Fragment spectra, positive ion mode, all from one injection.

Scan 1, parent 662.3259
'70.0652','41' <C4H8N+>
'84.0444','4' <C4H6NO+>
'110.0712','21' <C5H8N3+>
'130.0498','8' <C5H8NO3+>
'147.0763','22' <C5H11N2O3+>
'176.0820','12' <C9H10N3O+>
'204.0770','4' <C10H10N3O2+>
'221.1031','35' <C10H13N4O2+>
'223.0827','5' <C9H11N4O3+>
'244.1291','29' <C10H18N3O4+>
'249.0981','37' <C11H13N4O3+>
'306.1190','35'
'391.2083','5'
'662.3247','100' <C29H44N9O9+ precursor>
Annotation: Ion C29H44N9O9+, likely [M+H]+ of C29H43N9O9; structure open. Retention time: 3.2 min.
Possible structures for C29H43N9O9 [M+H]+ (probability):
CCC(C)C(NC(=O)CNC(=O)C(Cc1cnc[nH]1)NC(=O)C1CCC(=O)N1)C(=O)N1CCCC1C(=O)NC(CCC(N)=O)C(=O)O (in silico), p=0.08
CC(C)CC(NC(=O)CNC(=O)C(Cc1cnc[nH]1)NC(=O)C1CCC(=O)N1)C(=O)N1CCCC1C(=O)NC(CCC(N)=O)C(=O)O (in silico), p=0.03
not listed, p=0.89

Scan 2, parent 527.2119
'70.0651','6' <C4H8N+>
'72.0808','56' <C4H10N+>
'84.0444','13' <C4H6NO+>
'86.0964','15' <C5H12N+>
'102.0549','15' <C4H8NO2+>
'155.1179','10' <C8H15N2O+>
'173.1281','7' <C8H17N2O2+>
'183.1129','13' <C9H15N2O2+>
'201.1234','31' <C9H17N2O3+>
'229.1185','6' <C10H17N2O4+>
'266.1496','16' <C13H20N3O3+>
'312.1550','14' <C14H22N3O5+>
'429.2348','6' <C19H33N4O7+ (loss of H3PO4)>
'527.2109','100' <C19H36N4O11P+ precursor>
Annotation: Ion C19H36N4O11P+, likely [M+H]+ of C19H35N4O11P; structure open. Retention time: 3.2 min.

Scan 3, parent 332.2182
'56.0497','7' <C3H6N+>
'70.0652','23' <C4H8N+>
'72.0808','6' <C4H10N+>
'74.0600','23' <C3H8NO+>
'84.0443','18' <C4H6NO+>
'86.0964','50' <C5H12N+>
'101.0710','21' <C4H9N2O+>
'130.0650','5' <C9H8N+>
'142.1226','13' <C8H16NO+>
'143.1176','6' <C7H15N2O+>
'175.0866','6' <C10H11N2O+>
'187.1440','100' <C9H19N2O2+>
'215.1389','68' <C10H19N2O3+>
'332.2172','8' <C15H30N3O5+ precursor>
Annotation: Ion C15H30N3O5+, likely [M+H]+ of C15H29N3O5; structure open. Likely class: Carboxylic acids and derivatives. Retention time: 3.2 min.
Possible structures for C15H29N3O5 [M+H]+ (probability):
Thr-Leu-Val, CC(C)CC(NC(=O)C(N)C(C)O)C(=O)NC(C(=O)O)C(C)C, p=0.16
Thr-Ile-Val, CCC(C)C(NC(=O)C(N)C(C)O)C(=O)NC(C(=O)O)C(C)C, p=0.11
not listed, p=0.73

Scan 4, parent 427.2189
'70.0651','100' <C4H8N+>
'140.0706','6' <C7H10NO2+>
'215.1388','68' <C10H19N2O3+>
'427.2176','23' <C19H31N4O7+ precursor>
Annotation: Ion C19H31N4O7+, likely [M+H]+ of C19H30N4O7; structure open. Retention time: 3.2 min.

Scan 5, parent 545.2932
'70.0652','100' <C4H8N+>
'74.0600','58' <C3H8NO+>
'84.0443','14' <C4H6NO+>
'119.0815','39' <C4H11N2O2+>
'153.1020','6' <C8H13N2O+>
'171.1129','6' <C8H15N2O2+>
'195.0764','10' <C9H11N2O3+>
'213.0867','7' <C9H13N2O4+>
'215.1389','61' <C10H19N2O3+>
'230.1134','30' <C9H16N3O4+>
'316.1864','11' <C14H26N3O5+>
'331.1606','17' <C13H23N4O6+>
'527.2823','19' <C23H39N6O8+ (loss of H2O)>
'545.2936','96' <C23H41N6O9+ precursor>
Annotation: Ion C23H41N6O9+, likely [M+H]+ of C23H40N6O9; structure open. Retention time: 3.3 min.

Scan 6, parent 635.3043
'70.0652','80' <C4H8N+>
'72.0808','7' <C4H10N+>
'84.0444','10' <C4H6NO+>
'118.0862','7' <C5H12NO2+>
'136.0757','87' <C8H10NO+>
'181.0971','32' <C9H13N2O2+>
'209.0925','6' <C10H13N2O3+>
'215.1389','19' <C10H19N2O3+>
'244.1287','10' <C10H18N3O4+>
'292.1287','8' <C14H18N3O4+>
'341.1816','9'
'344.1820','5' <C15H26N3O6+>
'421.1707','12' <C19H25N4O7+>
'635.3024','100' <C29H43N6O10+ precursor>
Annotation: Ion C29H43N6O10+, likely [M+H]+ of C29H42N6O10; structure open. Retention time: 3.3 min.
Possible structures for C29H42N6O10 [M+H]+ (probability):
CC(C)C(NC(=O)C1CCCN1C(=O)C(CCC(=O)O)NC(=O)C(CCC(N)=O)NC(=O)C(N)Cc1ccc(O)cc1)C(=O)O (in silico), p=0.23
not listed, p=0.77

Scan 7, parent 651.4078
'70.0652','100' <C4H8N+>
'86.0964','7' <C5H12N+>
'116.0706','25' <C5H10NO2+>
'183.1492','54' <C10H19N2O+>
'211.1441','25' <C11H19N2O2+>
'326.2071','95' <C16H28N3O4+>
Annotation: The ion is C32H55N6O8+. Retention time: 3.3 min.

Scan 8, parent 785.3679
'70.0652','100' <C4H8N+>
'84.0444','5' <C4H6NO+>
'86.0965','10' <C5H12N+>
'98.0602','8' <C5H8NO+>
'102.0549','9' <C4H8NO2+>
'126.0550','9' <C6H8NO2+>
'133.0610','6' <C4H9N2O3+>
'195.1128','9' <C10H15N2O2+>
'199.1079','10' <C9H15N2O3+>
'227.1025','20' <C10H15N2O4+>
'324.1555','13'
'409.2460','4'
'569.2938','7'
'785.3673','84' <C33H53N8O14+ precursor>
Annotation: Ion C33H53N8O14+, likely [M+H]+ of C33H52N8O14; structure open. Likely class: Polypeptides. Retention time: 3.3 min.
Possible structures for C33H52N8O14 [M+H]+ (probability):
CC(C)CC(NC(=O)C(CCC(=O)O)NC(=O)C1CCCN1C(=O)C1CCCN1C(=O)C(CO)NC(=O)C(N)CCC(=O)O)C(=O)NC(CC(N)=O)C(=O)O (in silico), p=0.10
CCC(C)C(NC(=O)C(CCC(=O)O)NC(=O)C1CCCN1C(=O)C1CCCN1C(=O)C(CO)NC(=O)C(N)CCC(=O)O)C(=O)NC(CC(N)=O)C(=O)O (in silico), p=0.04
not listed, p=0.86

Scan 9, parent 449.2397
'70.0652','100' <C4H8N+>
'72.0808','11' <C4H10N+>
'143.1179','5' <C7H15N2O+>
'279.1338','63' <C14H19N2O4+>
'449.2422','10' <C22H33N4O6+ precursor>
Annotation: Ion C22H33N4O6+, likely [M+H]+ of C22H32N4O6; structure open. Retention time: 3.4 min.
Possible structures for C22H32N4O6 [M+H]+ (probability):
CCC(C)C(NC(=O)CN)C(=O)N1CCCC1C(=O)NC(Cc1ccc(O)cc1)C(=O)O (in silico), p=0.09
CC(C)CC(NC(=O)CN)C(=O)N1CCCC1C(=O)NC(Cc1ccc(O)cc1)C(=O)O (in silico), p=0.03
not listed, p=0.88

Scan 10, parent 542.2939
'70.0652','77' <C4H8N+>
'84.0444','16' <C4H6NO+>
'86.0964','20' <C5H12N+>
'130.0498','15' <C5H8NO3+>
'140.0817','7' <C6H10N3O+>
'141.0659','8' <C6H9N2O2+>
'147.0764','35' <C5H11N2O3+>
'168.0768','15' <C7H10N3O2+>
'186.0874','9' <C7H12N3O3+>
'227.1022','6' <C10H15N2O4+>
'236.1393','6' <C12H18N3O2+>
'244.1290','56' <C10H18N3O4+>
'282.1446','10' <C13H20N3O4+>
'542.2935','100' <C23H40N7O8+ precursor>
Annotation: Ion C23H40N7O8+, likely [M+H]+ of C23H39N7O8; structure open. Retention time: 3.4 min.
Possible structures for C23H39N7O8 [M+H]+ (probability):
CC(C)CC(NC(=O)CNC(=O)C(N)CCC(N)=O)C(=O)N1CCCC1C(=O)NC(CCC(N)=O)C(=O)O (in silico), p=0.10
CCC(C)C(NC(=O)CNC(=O)C(N)CCC(N)=O)C(=O)N1CCCC1C(=O)NC(CCC(N)=O)C(=O)O (in silico), p=0.03
not listed, p=0.87

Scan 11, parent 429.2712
'70.0652','100' <C4H8N+>
'86.0964','40' <C5H12N+>
'98.0600','4' <C5H8NO+>
'183.1492','38' <C10H19N2O+>
'211.1441','19' <C11H19N2O2+>
'316.1861','5' <C14H26N3O5+>
'429.2705','75' <C20H37N4O6+ precursor>
Annotation: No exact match. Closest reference: diprotin A, CCC(C)C(N)C(=O)N1CCCC1C(=O)NC(C(=O)O)C(C)CC ([M+H]+ 342.2387), shifted by +87.0320 (+C3H5NO2). Formula C20H36N4O6, [M+H]+. The formula is firmer than the structure. Retention time: 3.5 min.

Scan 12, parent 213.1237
'70.0652','100' <C4H8N+>
'116.0706','20' <C5H10NO2+ (loss of C5H7NO)>
'213.1232','38' <C10H17N2O3+ precursor>
Annotation: The ion is C10H17N2O3+. May be an in-source fragment. Retention time: 3.5 min.

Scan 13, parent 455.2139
'70.0652','100' <C4H8N+>
'84.0444','14' <C4H6NO+>
'215.1389','60' <C10H19N2O3+>
'455.2082','23' <C20H31N4O8+ precursor>
Annotation: The ion is C20H31N4O8+. Retention time: 3.5 min.

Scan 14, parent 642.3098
'70.0652','100' <C4H8N+>
'86.0964','56' <C5H12N+>
'116.0705','11' <C5H10NO2+>
'125.0709','7' <C6H9N2O+>
'167.0815','22' <C8H11N2O2+>
'171.0765','6' <C7H11N2O3+>
'184.1079','13' <C8H14N3O2+>
'195.0759','7' <C9H11N2O3+>
'196.0604','19' <C9H10NO4+>
'212.1029','50' <C9H14N3O3+>
'213.0872','9' <C9H13N2O4+>
'327.1659','38'
'527.2437','6' <C22H35N6O9+>
'642.3080','92' <C27H44N7O11+ precursor>
Annotation: Ion C27H44N7O11+, likely [M+H]+ of C27H43N7O11; structure open. Retention time: 3.6 min.

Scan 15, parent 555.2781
'70.0651','100' <C4H8N+>
'120.0808','24' <C8H10N+>
'136.0757','21' <C8H10NO+>
'167.0814','4' <C8H11N2O2+>
'212.1028','10' <C9H14N3O3+>
'245.1129','53' <C10H17N2O5+>
'327.1657','11'
Annotation: Ion C24H39N6O9+, likely [M+H]+ of C24H38N6O9; structure open. Retention time: 3.6 min.

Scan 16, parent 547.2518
'70.0652','7' <C4H8N+>
'72.0807','13' <C4H10N+>
'84.0444','23' <C4H6NO+>
'101.0709','15' <C4H9N2O+>
'130.0651','21' <C9H8N+>
'132.0808','15' <C9H10N+>
'133.0604','7' <C4H9N2O3+>
'159.0916','35' <C10H11N2+>
'170.0599','27' <C11H8NO+>
'183.1126','10' <C9H15N2O2+>
'228.1337','13' <C10H18N3O3+>
'229.1182','10' <C10H17N2O4+>
'246.1445','8' <C10H20N3O4+>
'547.2497','100' <C25H35N6O8+ precursor>
Annotation: Ion C25H35N6O8+, likely [M+H]+ of C25H34N6O8; structure open. Retention time: 3.6 min.
Possible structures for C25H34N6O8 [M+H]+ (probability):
CC(C)C(NC(=O)C(CCC(N)=O)NC(=O)C(CC(=O)O)NC(=O)C(N)Cc1c[nH]c2ccccc12)C(=O)O (in silico), p=0.22
not listed, p=0.78

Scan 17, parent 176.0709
'106.0651','2' <C7H8N+ (loss of C3H2O2)>
'130.0651','13' <C9H8N+ (loss of CH2O2)>
'134.0600','10' <C8H8NO+ (loss of C2H2O)>
'159.0678','27' <C10H9NO+•>
'176.0705','100' <C10H10NO2+ precursor>
Annotation: Ion C10H10NO2+, likely [M+H]+ of C10H9NO2; structure open. Retention time: 3.6 min.
Possible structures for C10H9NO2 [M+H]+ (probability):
1-hydroxy-2-methylquinolin-4-one, Cc1cc(=O)c2ccccc2n1O, p=0.46
not listed, p=0.54

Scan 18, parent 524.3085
'70.0651','100' <C4H8N+>
'86.0964','4' <C5H12N+>
'98.0600','5' <C5H8NO+>
'126.0549','6' <C6H8NO2+>
'183.1490','9' <C10H19N2O+>
'211.1439','4' <C11H19N2O2+>
'217.1181','39' <C9H17N2O4+>
'314.1707','30' <C14H24N3O5+>
'524.3080','67' <C25H42N5O7+ precursor>
Annotation: Ion C25H42N5O7+, likely [M+H]+ of C25H41N5O7; structure open. Retention time: 3.6 min.
Possible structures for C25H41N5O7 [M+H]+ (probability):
CCC(C)C(NC(=O)C1CCCN1)C(=O)N1CCCC1C(=O)N1CCCC1C(=O)NC(C(=O)O)C(C)O (in silico), p=0.13
not listed, p=0.87

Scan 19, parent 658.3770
'70.0652','51' <C4H8N+>
'74.0599','8' <C3H8NO+>
'84.0444','22' <C4H6NO+>
'86.0964','39' <C5H12N+>
'101.0709','27' <C4H9N2O+>
'140.0703','7' <C7H10NO2+>
'142.1224','5' <C8H16NO+>
'197.1283','7' <C10H17N2O2+>
'212.1025','6' <C9H14N3O3+>
'213.0861','6' <C9H13N2O4+>
'215.1389','27' <C10H19N2O3+>
'230.1128','7' <C9H16N3O4+>
'444.2443','10' <C19H34N5O7+>
'658.3766','100' <C29H52N7O10+ precursor>
Annotation: Ion C29H52N7O10+, likely [M+H]+ of C29H51N7O10; structure open. Retention time: 3.6 min.

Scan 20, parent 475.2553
'70.0651','100' <C4H8N+>
'72.0807','21' <C4H10N+>
'86.0963','7' <C5H12N+>
'98.0600','5' <C5H8NO+>
'116.0706','16' <C5H10NO2+>
'136.0757','25' <C8H10NO+>
'169.1334','15' <C9H17N2O+>
'197.1285','13' <C10H17N2O2+>
'233.1281','20' <C13H17N2O2+>
'261.1227','7' <C14H17N2O3+>
'279.1340','6' <C14H19N2O4+>
'475.2544','91' <C24H35N4O6+ precursor>
Annotation: Ion C24H35N4O6+, likely [M+H]+ of C24H34N4O6; structure open. Retention time: 3.6 min.
Possible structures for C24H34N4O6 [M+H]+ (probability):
CC(C)C(N)C(=O)N1CCCC1C(=O)NC(Cc1ccc(O)cc1)C(=O)N1CCCC1C(=O)O (in silico), p=0.22
not listed, p=0.78

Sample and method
Organism or sample type: Pseudomonas aeruginosa
Mass spectrometer: Q Exactive
Preparation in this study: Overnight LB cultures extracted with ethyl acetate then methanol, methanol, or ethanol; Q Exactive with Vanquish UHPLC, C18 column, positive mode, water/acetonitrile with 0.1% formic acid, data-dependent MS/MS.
Strain: isolate VVP3
Material: culture
Medium: Lysogeny Broth (LB)
Extract: ethyl acetate then methanol
Health: cystic fibrosis clinical isolate
Data set: P aeruginosa specialized metabolome
